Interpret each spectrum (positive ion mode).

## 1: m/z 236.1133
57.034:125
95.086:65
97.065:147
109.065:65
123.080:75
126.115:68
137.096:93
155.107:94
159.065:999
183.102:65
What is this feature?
Best structure, with high confidence: triacetin, CC(=O)OCC(COC(C)=O)OC(C)=O (C9H14O6, [M+NH4]+). Retention 2.9 min.
Structure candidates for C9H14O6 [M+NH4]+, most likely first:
triacetin, CC(=O)OCC(COC(C)=O)OC(C)=O: 0.93
other: 0.07
Peak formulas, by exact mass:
159.065 C7H11O4+ (C2H7NO2 lost)
109.065 C7H9O+
97.065 C6H9O+
95.086 C7H11+
57.034 C3H5O+

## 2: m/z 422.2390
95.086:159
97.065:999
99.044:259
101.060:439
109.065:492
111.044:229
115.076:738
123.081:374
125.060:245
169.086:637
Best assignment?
C19H36NO9+; most likely C19H32O9 as [M+NH4]+. No structure assigned. Retention 3.0 min.
Peak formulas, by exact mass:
169.086 C9H13O3+
125.060 C7H9O2+
115.076 C6H11O2+
111.044 C6H7O2+
109.065 C7H9O+
101.060 C5H9O2+
99.044 C5H7O2+
97.065 C6H9O+
95.086 C7H11+

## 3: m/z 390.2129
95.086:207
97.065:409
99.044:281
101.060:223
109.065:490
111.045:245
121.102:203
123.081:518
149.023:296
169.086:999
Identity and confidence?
Composition C18H32NO8+; not identified further. Retention 3.2 min.
Peak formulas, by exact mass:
169.086 C9H13O3+
149.023 C8H5O3+
121.102 C9H13+
111.045 C6H7O2+
109.065 C7H9O+
101.060 C5H9O2+
99.044 C5H7O2+
97.065 C6H9O+
95.086 C7H11+

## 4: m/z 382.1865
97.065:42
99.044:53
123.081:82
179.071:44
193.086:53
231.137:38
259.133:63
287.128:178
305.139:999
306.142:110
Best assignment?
C19H28NO7+; most likely C19H24O7 as [M+NH4]+. No structure assigned. Retention 4.3 min.
Peak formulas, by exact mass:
305.139 C17H21O5+ (C2H7NO2 lost)
287.128 C17H19O4+ (C2H9NO3 lost)
259.133 C16H19O3+
193.086 C11H13O3+
179.071 C10H11O3+
99.044 C5H7O2+
97.065 C6H9O+

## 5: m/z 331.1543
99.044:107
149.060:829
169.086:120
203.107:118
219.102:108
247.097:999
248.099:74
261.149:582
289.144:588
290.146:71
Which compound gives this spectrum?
Composition C19H23O5+; not identified further. Retention 4.4 min.
Peak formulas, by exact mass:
289.144 C17H21O4+ (C2H2O lost)
261.149 C16H21O3+ (C3H2O2 lost)
247.097 C14H15O4+ (C5H8O lost)
219.102 C13H15O3+
203.107 C13H15O2+
169.086 C9H13O3+
149.060 C9H9O2+
99.044 C5H7O2+

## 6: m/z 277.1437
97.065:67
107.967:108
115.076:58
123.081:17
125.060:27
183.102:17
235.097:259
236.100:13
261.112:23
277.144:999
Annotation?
Composition C16H21O4+; not identified further. Retention 4.7 min.
Peak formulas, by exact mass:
277.144 C16H21O4+ (precursor)
235.097 C13H15O4+ (C3H6 lost)
183.102 C10H15O3+ (C6H6O lost)
125.060 C7H9O2+
115.076 C6H11O2+
97.065 C6H9O+

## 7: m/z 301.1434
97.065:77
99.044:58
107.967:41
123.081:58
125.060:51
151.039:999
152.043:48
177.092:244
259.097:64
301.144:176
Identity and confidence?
C18H21O4+; most likely C18H20O4 as [M+H]+. No structure assigned. Retention 4.7 min.
Peak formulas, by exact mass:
301.144 C18H21O4+ (precursor)
259.097 C15H15O4+ (C3H6 lost)
177.092 C11H13O2+
151.039 C8H7O3+
125.060 C7H9O2+
99.044 C5H7O2+
97.065 C6H9O+

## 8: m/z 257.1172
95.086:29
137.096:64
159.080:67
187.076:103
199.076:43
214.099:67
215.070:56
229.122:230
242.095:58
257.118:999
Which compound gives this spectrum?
Composition C16H17O3+; not identified further. Retention 4.8 min.
Peak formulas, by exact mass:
257.118 C16H17O3+ (precursor)
242.095 C15H14O3+•
229.122 C15H17O2+ (CO lost)
215.070 C13H11O3+ (C3H6 lost)
214.099 C14H14O2+•
199.076 C13H11O2+ (C3H6O lost)
187.076 C12H11O2+ (C4H6O lost)
159.080 C11H11O+ (C5H6O2 lost)
137.096 C9H13O+
95.086 C7H11+

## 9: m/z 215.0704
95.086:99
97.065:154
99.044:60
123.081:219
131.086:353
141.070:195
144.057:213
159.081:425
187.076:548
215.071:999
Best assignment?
Composition C13H11O3+; not identified further. Retention 4.8 min.
Peak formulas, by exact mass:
215.071 C13H11O3+ (precursor)
187.076 C12H11O2+ (CO lost)
159.081 C11H11O+ (C2O2 lost)
144.057 C10H8O+•
141.070 C11H9+ (C2H2O3 lost)
131.086 C10H11+ (C3O3 lost)
99.044 C5H7O2+

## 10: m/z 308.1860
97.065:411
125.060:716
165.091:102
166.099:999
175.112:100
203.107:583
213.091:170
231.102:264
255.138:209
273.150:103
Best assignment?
Composition C17H26NO4+; not identified further. Retention 4.8 min.
Peak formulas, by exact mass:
273.150 C17H21O3+ (H2O + NH3 lost)
255.138 C17H19O2+ (2 H2O + NH3 lost)
231.102 C14H15O3+ (C3H11NO lost)
213.091 C14H13O2+ (C3H13NO2 lost)
203.107 C13H15O2+
175.112 C12H15O+
166.099 C10H14O2+•
165.091 C10H13O2+
125.060 C7H9O2+
97.065 C6H9O+

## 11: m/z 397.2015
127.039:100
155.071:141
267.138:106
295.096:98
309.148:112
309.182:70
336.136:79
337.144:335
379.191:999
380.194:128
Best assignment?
Ion formula probably C24H29O5+. Retention 5.0 min.
Peak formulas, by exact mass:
379.191 C24H27O4+ (H2O lost)
337.144 C21H21O4+ (C3H8O lost)
309.148 C20H21O3+ (C4H8O2 lost)
267.138 C18H19O2+
155.071 C8H11O3+
127.039 C6H7O3+

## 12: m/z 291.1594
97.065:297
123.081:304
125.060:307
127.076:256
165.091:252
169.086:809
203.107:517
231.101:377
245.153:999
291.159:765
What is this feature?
Composition C17H23O4+; not identified further. Retention 5.0 min.
Peak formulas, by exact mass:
291.159 C17H23O4+ (precursor)
245.153 C16H21O2+ (CH2O2 lost)
231.101 C14H15O3+ (C3H8O lost)
203.107 C13H15O2+ (C4H8O2 lost)
169.086 C9H13O3+
165.091 C10H13O2+
127.076 C7H11O2+
125.060 C7H9O2+
97.065 C6H9O+

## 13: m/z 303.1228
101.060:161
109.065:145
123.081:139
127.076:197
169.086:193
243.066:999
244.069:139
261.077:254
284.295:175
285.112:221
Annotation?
C17H19O5+; most likely C17H18O5 as [M+H]+. No structure assigned. Retention 5.0 min.
Peak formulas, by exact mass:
285.112 C17H17O4+ (H2O lost)
261.077 C14H13O5+ (C3H6 lost)
243.066 C14H11O4+ (C3H8O lost)
169.086 C9H13O3+
127.076 C7H11O2+
109.065 C7H9O+
101.060 C5H9O2+

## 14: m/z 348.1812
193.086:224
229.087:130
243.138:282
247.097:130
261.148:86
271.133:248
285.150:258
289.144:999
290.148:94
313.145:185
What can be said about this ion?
Composition C19H26NO5+; not identified further. Retention 5.1 min.
Peak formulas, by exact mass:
313.145 C19H21O4+ (H2O + NH3 lost)
289.144 C17H21O4+ (C2H5NO lost)
285.150 C18H21O3+ (CH5NO2 lost)
271.133 C17H19O3+ (C2H7NO2 lost)
261.148 C16H21O3+ (C3H5NO2 lost)
247.097 C14H15O4+
243.138 C16H19O2+
229.087 C14H13O3+
193.086 C11H13O3+

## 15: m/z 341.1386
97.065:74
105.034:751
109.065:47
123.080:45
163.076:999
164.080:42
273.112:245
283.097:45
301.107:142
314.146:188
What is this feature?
Composition C20H21O5+; not identified further. Class: Benzene and substituted derivatives. Retention 5.3 min.
Peak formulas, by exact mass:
301.107 C17H17O5+ (C3H4 lost)
283.097 C17H15O4+ (C3H6O lost)
273.112 C16H17O4+ (C4H4O lost)
163.076 C10H11O2+
109.065 C7H9O+
105.034 C7H5O+
97.065 C6H9O+

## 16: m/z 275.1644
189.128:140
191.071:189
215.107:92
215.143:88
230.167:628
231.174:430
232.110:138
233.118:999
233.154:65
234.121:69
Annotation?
Composition C17H23O3+; not identified further. Retention 5.3 min.
Peak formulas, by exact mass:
233.154 C15H21O2+ (C2H2O lost)
233.118 C14H17O3+ (C3H6 lost)
232.110 C14H16O3+•
231.174 C16H23O+ (CO2 lost)
230.167 C16H22O+•
215.143 C15H19O+ (C2H4O2 lost)
215.107 C14H15O2+ (C3H8O lost)
191.071 C11H11O3+ (C6H12 lost)
189.128 C13H17O+ (C4H6O2 lost)

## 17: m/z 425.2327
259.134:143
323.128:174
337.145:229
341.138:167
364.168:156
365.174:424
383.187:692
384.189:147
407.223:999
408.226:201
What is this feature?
Composition C26H33O5+; not identified further. Retention 5.5 min.
Peak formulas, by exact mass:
407.223 C26H31O4+ (H2O lost)
383.187 C23H27O5+ (C3H6 lost)
365.174 C23H25O4+ (C3H8O lost)
364.168 C23H24O4+•
341.138 C20H21O5+ (C6H12 lost)
337.145 C21H21O4+ (C5H12O lost)
323.128 C20H19O4+
259.134 C16H19O3+

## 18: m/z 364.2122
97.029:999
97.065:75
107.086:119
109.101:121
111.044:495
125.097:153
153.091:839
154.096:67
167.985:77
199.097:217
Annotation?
Ion formula probably C20H30NO5+. Retention 5.5 min.
Peak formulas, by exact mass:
199.097 C10H15O4+
153.091 C9H13O2+
125.097 C8H13O+
111.044 C6H7O2+
109.101 C8H13+
107.086 C8H11+
97.065 C6H9O+
97.029 C5H5O2+

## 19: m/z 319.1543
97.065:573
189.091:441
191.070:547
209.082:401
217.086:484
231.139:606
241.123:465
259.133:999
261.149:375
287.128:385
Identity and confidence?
Composition C18H23O5+; not identified further. May be an in-source fragment. Retention 5.6 min.
Peak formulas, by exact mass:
287.128 C17H19O4+ (CH4O lost)
261.149 C16H21O3+ (C2H2O2 lost)
259.133 C16H19O3+ (C2H4O2 lost)
241.123 C16H17O2+ (C2H6O3 lost)
231.139 C15H19O2+ (C3H4O3 lost)
217.086 C13H13O3+
209.082 C11H13O4+
189.091 C12H13O2+
97.065 C6H9O+

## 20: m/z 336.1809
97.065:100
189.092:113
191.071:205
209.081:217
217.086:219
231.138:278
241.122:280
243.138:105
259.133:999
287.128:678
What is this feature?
C18H26NO5+; most likely C18H22O5 as [M+NH4]+. No structure assigned. Retention 5.6 min.
Peak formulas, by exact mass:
287.128 C17H19O4+ (CH7NO lost)
259.133 C16H19O3+ (C2H7NO2 lost)
243.138 C16H19O2+ (C2H7NO3 lost)
241.122 C16H17O2+ (C2H9NO3 lost)
231.138 C15H19O2+
217.086 C13H13O3+
209.081 C11H13O4+
191.071 C11H11O3+
189.092 C12H13O2+
97.065 C6H9O+

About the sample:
Source: Homo sapiens
Acquired on: Q Exactive
Method: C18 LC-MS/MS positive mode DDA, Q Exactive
Material: tooth crown (enamel and dentin)
Treatment: peroxymonosulfate bleaching
Title: phase 3 300 human teeth samples
